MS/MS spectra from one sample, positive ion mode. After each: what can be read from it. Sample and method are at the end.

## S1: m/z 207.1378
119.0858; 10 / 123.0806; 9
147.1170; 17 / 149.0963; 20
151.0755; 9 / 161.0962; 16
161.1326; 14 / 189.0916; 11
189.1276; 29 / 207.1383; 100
Composition C13H19O2+; not identified further. It comes off at 13.3 min.
Peak assignments: 207.1383: C13H19O2+ (precursor) | 189.1276: C13H17O+ | 161.1326: C12H17+ | 161.0962: C11H13O+ | 151.0755: C9H11O2+ | 149.0963: C10H13O+ | 147.1170: C11H15+ | 123.0806: C8H11O+ | 119.0858: C9H11+
Ranked candidates for C13H18O2 [M+H]+: 3,5,5-trimethyl-4-[(E)-3-oxobut-1-enyl]cyclohex-3-en-1-one, CC(=O)C=CC1=C(C)CC(=O)CC1(C)C, p=0.06 | 4-Oxo-b-ionone, CC(=O)C=CC1=C(C)C(=O)CCC1(C)C, p=0.04 | not listed, p=0.90

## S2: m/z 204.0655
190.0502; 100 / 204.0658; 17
Ion C11H10NO3+, likely [M+H]+ of C11H9NO3; structure open. It comes off at 13.4 min.
Peak assignments: 204.0658: C11H10NO3+ (precursor) | 190.0502: C10H8NO3+

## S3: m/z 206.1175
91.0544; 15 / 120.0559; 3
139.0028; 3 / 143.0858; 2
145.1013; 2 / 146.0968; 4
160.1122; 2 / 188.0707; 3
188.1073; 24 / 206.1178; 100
Composition C12H16NO2+; not identified further. It comes off at 13.4 min.
Peak assignments: 206.1178: C12H16NO2+ (precursor) | 188.1073: C12H14NO+ | 160.1122: C11H14N+ | 146.0968: C10H12N+ | 145.1013: C11H13+ | 143.0858: C11H11+ | 91.0544: C7H7+

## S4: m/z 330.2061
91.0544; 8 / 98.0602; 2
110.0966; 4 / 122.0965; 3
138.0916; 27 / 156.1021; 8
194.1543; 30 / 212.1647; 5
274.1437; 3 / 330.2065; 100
Ion C20H28NO3+, likely [M]+ of C20H28NO3; structure open. It comes off at 13.4 min.
Peak assignments: 330.2065: C20H28NO3+ (precursor) | 274.1437: C16H20NO3+ | 212.1647: C12H22NO2+ | 194.1543: C12H20NO+ | 156.1021: C8H14NO2+ | 138.0916: C8H12NO+ | 122.0965: C8H12N+ | 110.0966: C7H12N+ | 98.0602: C5H8NO+ | 91.0544: C7H7+
Ranked candidates for C20H28NO3 [M]+: CCCC[N+]1(C)C2CC(OC(=O)Cc3ccccc3)CC1C1OC12, p=0.10 | CC(C)C[N+]1(C)C2CC(OC(=O)Cc3ccccc3)CC1C1OC12 (in silico), p=0.06 | not listed, p=0.84

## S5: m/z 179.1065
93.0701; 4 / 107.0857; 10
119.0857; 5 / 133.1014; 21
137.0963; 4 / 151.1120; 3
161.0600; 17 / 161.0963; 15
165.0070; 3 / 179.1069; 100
Composition C11H15O2+; not identified further. It comes off at 13.4 min.
Peak assignments: 179.1069: C11H15O2+ (precursor) | 161.0963: C11H13O+ | 151.1120: C10H15O+ | 137.0963: C9H13O+ | 133.1014: C10H13+ | 119.0857: C9H11+ | 107.0857: C8H11+ | 93.0701: C7H9+

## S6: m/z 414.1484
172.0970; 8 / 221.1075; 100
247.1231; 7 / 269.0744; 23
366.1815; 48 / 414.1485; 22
Ion C21H24N3O4S+, likely [M+H]+ of C21H23N3O4S; structure open. Likely class: Benzothiazepines. It comes off at 13.4 min.
Peak assignments: 414.1485: C21H24N3O4S+ (precursor) | 366.1815: C21H24N3O3+ | 269.0744: C15H13N2OS+ | 247.1231: C17H15N2+ | 221.1075: C15H13N2+ | 172.0970: C8H14NO3+
Ranked candidates for C21H23N3O4S [M+H]+: O=C(O)COCCN1CCN(C2=Nc3ccccc3S(=O)c3ccccc32)CC1 (in silico), p=0.20 | not listed, p=0.80

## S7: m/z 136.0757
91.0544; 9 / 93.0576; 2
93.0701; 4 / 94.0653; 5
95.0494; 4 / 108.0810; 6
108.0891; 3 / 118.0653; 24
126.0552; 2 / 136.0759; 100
Composition C8H10NO+; not identified further. It comes off at 13.4 min.
Peak assignments: 136.0759: C8H10NO+ (precursor) | 118.0653: C8H8N+ | 108.0810: C7H10N+ | 95.0494: C6H7O+ | 94.0653: C6H8N+ | 93.0701: C7H9+ | 91.0544: C7H7+

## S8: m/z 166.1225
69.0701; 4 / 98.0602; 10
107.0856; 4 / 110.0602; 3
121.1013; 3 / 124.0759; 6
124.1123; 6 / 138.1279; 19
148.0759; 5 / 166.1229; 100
Composition C10H16NO+; not identified further. It comes off at 13.4 min.
Peak assignments: 166.1229: C10H16NO+ (precursor) | 138.1279: C9H16N+ | 124.1123: C8H14N+ | 124.0759: C7H10NO+ | 121.1013: C9H13+ | 110.0602: C6H8NO+ | 107.0856: C8H11+ | 98.0602: C5H8NO+ | 69.0701: C5H9+

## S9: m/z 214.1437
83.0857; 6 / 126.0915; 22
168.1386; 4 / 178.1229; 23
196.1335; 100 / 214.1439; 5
Composition C11H20NO3+; not identified further. It comes off at 13.4 min.
Peak assignments: 214.1439: C11H20NO3+ (precursor) | 196.1335: C11H18NO2+ | 178.1229: C11H16NO+ | 168.1386: C10H18NO+ | 126.0915: C7H12NO+ | 83.0857: C6H11+

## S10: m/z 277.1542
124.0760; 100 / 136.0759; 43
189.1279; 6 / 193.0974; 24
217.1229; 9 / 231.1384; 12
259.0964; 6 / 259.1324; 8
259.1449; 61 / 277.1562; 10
Best ion formula, uncertain: C15H21N2O3+. Another ion of the same compound would help confirm this. It comes off at 13.5 min.
Peak assignments: 277.1562: C15H21N2O3+ (precursor) | 259.1449: C15H19N2O2+ | 217.1229: C14H17O2+ | 193.0974: C10H13N2O2+ | 189.1279: C13H17O+ | 136.0759: C8H10NO+ | 124.0760: C7H10NO+

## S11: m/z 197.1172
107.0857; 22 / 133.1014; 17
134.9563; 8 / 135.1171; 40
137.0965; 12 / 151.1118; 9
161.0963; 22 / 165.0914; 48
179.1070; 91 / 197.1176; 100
Composition C11H17O3+; not identified further. It comes off at 13.5 min.
Peak assignments: 197.1176: C11H17O3+ (precursor) | 179.1070: C11H15O2+ | 165.0914: C10H13O2+ | 161.0963: C11H13O+ | 151.1118: C10H15O+ | 137.0965: C9H13O+ | 135.1171: C10H15+ | 133.1014: C10H13+ | 107.0857: C8H11+

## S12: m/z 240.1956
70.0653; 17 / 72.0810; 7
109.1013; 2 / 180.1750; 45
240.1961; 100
Composition C14H26NO2+; not identified further. It comes off at 13.5 min.
Peak assignments: 240.1961: C14H26NO2+ (precursor) | 180.1750: C12H22N+ | 109.1013: C8H13+ | 72.0810: C4H10N+ | 70.0653: C4H8N+

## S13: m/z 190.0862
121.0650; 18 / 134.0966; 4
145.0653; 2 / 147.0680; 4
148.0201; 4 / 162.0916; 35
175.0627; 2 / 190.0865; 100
Composition C11H12NO2+; not identified further. It comes off at 13.6 min.
Peak assignments: 190.0865: C11H12NO2+ (precursor) | 162.0916: C10H12NO+ | 147.0680: C9H9NO+• | 145.0653: C10H9O+ | 134.0966: C9H12N+ | 121.0650: C8H9O+

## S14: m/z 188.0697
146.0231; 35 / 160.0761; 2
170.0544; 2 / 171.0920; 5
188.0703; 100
[M+H]+ of C6H10ClN5: Deethylatrazine, CC(C)Nc1nc(N)nc(Cl)n1. It comes off at 13.6 min.
Ranked candidates for C6H10ClN5 [M+H]+: Deethylatrazine, CC(C)Nc1nc(N)nc(Cl)n1, p=0.94 | not listed, p=0.06

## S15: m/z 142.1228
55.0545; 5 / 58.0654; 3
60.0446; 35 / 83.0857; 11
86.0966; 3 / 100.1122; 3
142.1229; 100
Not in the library, but it fragments like N-cyclohexylglycine (O=C(O)CNC1CCCCC1) offset by -15.9949 = -O. Formula C8H15NO, [M+H]+. Suggests one oxygen fewer (a deoxy form). The scaffold is a hypothesis. It comes off at 13.6 min.
Peak assignments: 142.1229: C8H16NO+ (precursor) | 100.1122: C6H14N+ | 86.0966: C5H12N+ | 83.0857: C6H11+ | 60.0446: C2H6NO+ | 58.0654: C3H8N+ | 55.0545: C4H7+

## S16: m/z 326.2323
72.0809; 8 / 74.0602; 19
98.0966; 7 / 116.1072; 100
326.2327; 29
C18H31NO4, seen as [M+H]+. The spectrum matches Bisoprolol, CC(C)NCC(O)COc1ccc(COCCOC(C)C)cc1 (MSI level 2). No standard was run, so an isomer is possible. It comes off at 13.7 min.
Peak assignments: 326.2327: C18H32NO4+ (precursor) | 116.1072: C6H14NO+ (piece *CC(O)CNC(C)C) | 98.0966: C6H12N+ | 74.0602: C3H8NO+ | 72.0809: C4H10N+ (piece *CNC(C)C)

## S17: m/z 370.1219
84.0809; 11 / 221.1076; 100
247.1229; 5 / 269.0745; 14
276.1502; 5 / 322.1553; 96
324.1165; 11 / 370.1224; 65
Ion C19H20N3O3S+, likely [M+H]+ of C19H19N3O3S; structure open. It comes off at 13.7 min.
Peak assignments: 370.1224: C19H20N3O3S+ (precursor) | 324.1165: C18H18N3OS+ | 322.1553: C19H20N3O2+ | 276.1502: C18H18N3+ | 269.0745: C15H13N2OS+ | 247.1229: C17H15N2+ | 221.1076: C15H13N2+ | 84.0809: C5H10N+
Ranked candidates for C19H19N3O3S [M+H]+: O=C(O)CN1CCN(C2=Nc3ccccc3S(=O)c3ccccc32)CC1 (in silico), p=0.22 | not listed, p=0.78

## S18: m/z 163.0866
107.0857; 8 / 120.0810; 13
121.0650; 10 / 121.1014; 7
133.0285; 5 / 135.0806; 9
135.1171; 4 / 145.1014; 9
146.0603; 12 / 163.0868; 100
Ion C9H11N2O+, likely [M+H]+ of C9H10N2O; structure open. It comes off at 13.7 min.
Peak assignments: 163.0868: C9H11N2O+ (precursor) | 146.0603: C9H8NO+ | 121.0650: C8H9O+ | 120.0810: C8H10N+ | 107.0857: C8H11+
Ranked candidates for C9H10N2O [M+H]+: Aminorex, NC1=NCC(c2ccccc2)O1, p=0.34 | 1,2,4,5-tetrahydro-2,4-benzodiazepin-3-one, O=C1NCc2ccccc2CN1, p=0.21 | not listed, p=0.45

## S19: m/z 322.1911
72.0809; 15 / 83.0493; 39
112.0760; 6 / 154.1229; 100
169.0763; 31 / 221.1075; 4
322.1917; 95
Best ion formula, uncertain: C20H24N3O+. It comes off at 13.7 min.
Peak assignments: 322.1917: C20H24N3O+ (precursor) | 221.1075: C15H13N2+ | 169.0763: C11H9N2+ | 154.1229: C9H16NO+ | 112.0760: C6H10NO+ | 83.0493: C5H7O+ | 72.0809: C4H10N+

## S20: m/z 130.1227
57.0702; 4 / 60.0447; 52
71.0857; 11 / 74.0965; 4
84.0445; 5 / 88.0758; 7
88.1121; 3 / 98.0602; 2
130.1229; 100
Composition C7H16NO+; not identified further. It comes off at 13.8 min.
Peak assignments: 130.1229: C7H16NO+ (precursor) | 88.1121: C5H14N+ | 88.0758: C4H10NO+ | 74.0965: C4H12N+ | 71.0857: C5H11+ | 60.0447: C2H6NO+ | 57.0702: C4H9+

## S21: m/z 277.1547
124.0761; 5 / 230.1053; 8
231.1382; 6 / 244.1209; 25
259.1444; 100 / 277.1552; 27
Ion C15H21N2O3+, likely [M+H]+ of C15H20N2O3; structure open. It comes off at 13.8 min.
Peak assignments: 277.1552: C15H21N2O3+ (precursor) | 259.1444: C15H19N2O2+ | 244.1209: C14H16N2O2+• | 124.0761: C7H10NO+

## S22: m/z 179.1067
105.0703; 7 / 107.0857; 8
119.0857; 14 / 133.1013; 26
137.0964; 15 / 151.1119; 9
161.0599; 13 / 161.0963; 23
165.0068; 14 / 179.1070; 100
Composition C11H15O2+; not identified further. It comes off at 13.8 min.
Peak assignments: 179.1070: C11H15O2+ (precursor) | 161.0963: C11H13O+ | 151.1119: C10H15O+ | 137.0964: C9H13O+ | 133.1013: C10H13+ | 119.0857: C9H11+ | 107.0857: C8H11+ | 105.0703: C8H9+

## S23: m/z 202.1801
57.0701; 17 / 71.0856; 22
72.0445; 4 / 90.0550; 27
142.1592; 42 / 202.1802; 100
Ion C11H24NO2+, likely [M+H]+ of C11H23NO2; structure open. Likely class: Carboxylic acids and derivatives. It comes off at 13.9 min.
Peak assignments: 202.1802: C11H24NO2+ (precursor) | 142.1592: C9H20N+ | 90.0550: C3H8NO2+ | 72.0445: C3H6NO+ | 71.0856: C5H11+ | 57.0701: C4H9+

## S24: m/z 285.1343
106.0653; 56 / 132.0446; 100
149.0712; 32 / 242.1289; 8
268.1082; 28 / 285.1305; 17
Best ion formula, uncertain: C15H17N4O2+. Likely class: Benzene and substituted derivatives. It comes off at 13.9 min.
Peak assignments: 268.1082: C15H14N3O2+ | 242.1289: C14H16N3O+ | 149.0712: C8H9N2O+ | 132.0446: C8H6NO+ | 106.0653: C7H8N+
Ranked candidates for C15H16N4O2 [M+H]+: NC(=O)Nc1ccc(Cc2ccc(NC(N)=O)cc2)cc1, p=0.34 | not listed, p=0.66

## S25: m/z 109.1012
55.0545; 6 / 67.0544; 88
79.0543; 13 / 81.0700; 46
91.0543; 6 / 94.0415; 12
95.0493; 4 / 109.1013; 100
Composition C8H13+; not identified further. It comes off at 13.9 min.
Peak assignments: 109.1013: C8H13+ (precursor) | 81.0700: C6H9+ | 79.0543: C6H7+ | 67.0544: C5H7+ | 55.0545: C4H7+

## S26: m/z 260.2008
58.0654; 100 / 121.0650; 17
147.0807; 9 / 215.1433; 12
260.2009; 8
[M+H-H2O]+, C17H27NO2, COc1ccc(C(CN(C)C)C2(O)CCCCC2)cc1, Venlafaxine [level 2] A positional isomer or stereoisomer could give the same spectrum. It comes off at 14.0 min.
Peak assignments: 260.2009: C17H26NO+ (precursor) | 215.1433: C15H19O+ | 147.0807: C10H11O+ | 121.0650: C8H9O+ | 58.0654: C3H8N+ dimethyliminium

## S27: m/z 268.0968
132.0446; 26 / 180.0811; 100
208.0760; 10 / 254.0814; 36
Composition C16H14NO3+; not identified further. It comes off at 14.0 min.
Peak assignments: 254.0814: C15H12NO3+ | 208.0760: C14H10NO+ | 180.0811: C13H10N+ | 132.0446: C8H6NO+

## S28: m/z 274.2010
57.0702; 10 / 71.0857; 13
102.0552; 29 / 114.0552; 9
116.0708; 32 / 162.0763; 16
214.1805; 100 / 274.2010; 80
Ion C14H28NO4+, likely [M+H]+ of C14H27NO4; structure open. It comes off at 14.1 min.
Peak assignments: 274.2010: C14H28NO4+ (precursor) | 214.1805: C12H24NO2+ | 162.0763: C6H12NO4+ | 116.0708: C5H10NO2+ | 114.0552: C5H8NO2+ | 102.0552: C4H8NO2+ | 71.0857: C5H11+ | 57.0702: C4H9+
Ranked candidates for C14H27NO4 [M+H]+: 3-[2-carboxyethyl(octyl)amino]propanoic acid, CCCCCCCCN(CCC(=O)O)CCC(=O)O, p=0.36 | 3-[2-carboxyethyl(2-ethylhexyl)amino]propanoic acid, CCCCC(CC)CN(CCC(=O)O)CCC(=O)O, p=0.18 | not listed, p=0.46

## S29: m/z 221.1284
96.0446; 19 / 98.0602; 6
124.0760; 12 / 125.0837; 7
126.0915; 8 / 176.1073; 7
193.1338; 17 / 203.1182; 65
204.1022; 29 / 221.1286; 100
Ion C12H17N2O2+, likely [M+H]+ of C12H16N2O2; structure open. It comes off at 14.1 min.
Peak assignments: 221.1286: C12H17N2O2+ (precursor) | 204.1022: C12H14NO2+ | 203.1182: C12H15N2O+ | 193.1338: C11H17N2O+ | 176.1073: C11H14NO+ | 126.0915: C7H12NO+ | 124.0760: C7H10NO+ | 98.0602: C5H8NO+ | 96.0446: C5H6NO+

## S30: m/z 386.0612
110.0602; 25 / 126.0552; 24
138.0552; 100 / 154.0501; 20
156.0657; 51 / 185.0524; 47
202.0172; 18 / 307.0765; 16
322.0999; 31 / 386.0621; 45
Ion C15H14F2N3O5S+, likely [M+H]+ of C15H13F2N3O5S; structure open. It comes off at 14.1 min.
Peak assignments: 386.0621: C15H14F2N3O5S+ (precursor) | 322.0999: C15H14F2N3O3+ | 307.0765: C14H11F2N3O3+• | 202.0172: C7H8NO4S+ | 185.0524: C8H7F2N2O+ | 138.0552: C7H8NO2+ | 126.0552: C6H8NO2+ | 110.0602: C6H8NO+
Ranked candidates for C15H13F2N3O5S [M+H]+: COc1c(CS(=O)(=O)c2nc3ccc(OC(F)F)cc3[nH]2)[nH]ccc1=O (in silico), p=0.18 | not listed, p=0.82

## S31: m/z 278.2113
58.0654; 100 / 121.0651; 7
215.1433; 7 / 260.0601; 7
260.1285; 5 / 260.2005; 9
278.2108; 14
[M+H]+ of C17H27NO2: Venlafaxine, COc1ccc(C(CN(C)C)C2(O)CCCCC2)cc1. It comes off at 14.1 min.
Peak assignments: 278.2108: C17H28NO2+ (precursor) | 260.2005: C17H26NO+ | 215.1433: C15H19O+ | 121.0651: C8H9O+ | 58.0654: C3H8N+ dimethyliminium
Ranked candidates for C17H27NO2 [M+H]+: Venlafaxine, COc1ccc(C(CN(C)C)C2(O)CCCCC2)cc1, p=0.91 | not listed, p=0.09

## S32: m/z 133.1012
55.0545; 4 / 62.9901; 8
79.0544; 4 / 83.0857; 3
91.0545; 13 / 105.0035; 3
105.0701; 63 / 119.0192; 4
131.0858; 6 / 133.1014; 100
Composition C10H13+; not identified further. It comes off at 14.1 min.
Peak assignments: 133.1014: C10H13+ (precursor) | 105.0701: C8H9+ | 91.0545: C7H7+ | 83.0857: C6H11+ | 79.0544: C6H7+ | 55.0545: C4H7+

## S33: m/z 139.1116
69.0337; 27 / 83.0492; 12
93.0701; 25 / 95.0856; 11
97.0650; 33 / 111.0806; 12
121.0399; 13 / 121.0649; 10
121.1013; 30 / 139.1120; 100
Composition C9H15O+; not identified further. It comes off at 14.1 min.
Peak assignments: 139.1120: C9H15O+ (precursor) | 121.1013: C9H13+ | 111.0806: C7H11O+ | 97.0650: C6H9O+ | 95.0856: C7H11+ | 93.0701: C7H9+ | 83.0492: C5H7O+ | 69.0337: C4H5O+

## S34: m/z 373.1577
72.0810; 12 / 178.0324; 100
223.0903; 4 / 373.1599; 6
[M+H]+ of C20H24N2O3S: Desacetyldiltiazem, COc1ccc(C2Sc3ccccc3N(CCN(C)C)C(=O)C2O)cc1. Likely class: Benzothiazepines. It comes off at 14.2 min.
Peak assignments: 373.1599: C20H25N2O3S+ (precursor) | 223.0903: C11H15N2OS+ | 178.0324: C9H8NOS+ | 72.0810: C4H10N+ (piece *CCN(C)C)
Ranked candidates for C20H24N2O3S [M+H]+: Desacetyldiltiazem, COc1ccc(C2Sc3ccccc3N(CCN(C)C)C(=O)C2O)cc1, p=0.99 | not listed, p=0.01

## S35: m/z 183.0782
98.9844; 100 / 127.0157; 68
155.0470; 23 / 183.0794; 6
[M+H]+ of C6H15O4P: Triethyl phosphate, CCOP(=O)(OCC)OCC. Likely class: Organic phosphoric acids and derivatives. It comes off at 14.2 min.
Peak assignments: 183.0794: C6H16O4P+ (precursor) | 155.0470: C4H12O4P+ | 127.0157: C2H8O4P+ | 98.9844: H4O4P+
Ranked candidates for C6H15O4P [M+H]+: Triethyl phosphate, CCOP(=O)(OCC)OCC, p=0.98 | not listed, p=0.02

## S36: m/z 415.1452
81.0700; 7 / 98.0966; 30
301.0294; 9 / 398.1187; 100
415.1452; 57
[M+H]+ of C17H20F6N2O3: flecainide, O=C(NCC1CCCCN1)c1cc(OCC(F)(F)F)ccc1OCC(F)(F)F. It comes off at 14.2 min.
Peak assignments: 415.1452: C17H21F6N2O3+ (precursor) | 398.1187: C17H18F6NO3+ | 301.0294: C11H7F6O3+ (piece *C(=O)c1cc(OCC(F)(F)F)ccc1OCC(F)(F)F) | 98.0966: C6H12N+ (piece *CC1CCCCN1) | 81.0700: C6H9+
Ranked candidates for C17H20F6N2O3 [M+H]+: flecainide, O=C(NCC1CCCCN1)c1cc(OCC(F)(F)F)ccc1OCC(F)(F)F, p=0.95 | not listed, p=0.05

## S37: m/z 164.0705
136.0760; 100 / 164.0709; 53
Composition C9H10NO2+; not identified further. It comes off at 14.2 min.
Peak assignments: 164.0709: C9H10NO2+ (precursor) | 136.0760: C8H10NO+

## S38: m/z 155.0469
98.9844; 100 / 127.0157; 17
Composition C4H12O4P+; not identified further. May be an in-source fragment. It comes off at 14.3 min.
Peak assignments: 127.0157: C2H8O4P+ | 98.9844: H4O4P+

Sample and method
Mass spectrometer: Q Exactive HF
Study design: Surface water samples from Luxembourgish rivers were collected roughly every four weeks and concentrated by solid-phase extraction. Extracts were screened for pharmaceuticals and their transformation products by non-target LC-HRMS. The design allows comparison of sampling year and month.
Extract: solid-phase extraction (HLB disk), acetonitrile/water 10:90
Setting: river, Luxembourg monitoring
Method: LC-HRMS Q Exactive HF, positive mode
Material: river surface water
Data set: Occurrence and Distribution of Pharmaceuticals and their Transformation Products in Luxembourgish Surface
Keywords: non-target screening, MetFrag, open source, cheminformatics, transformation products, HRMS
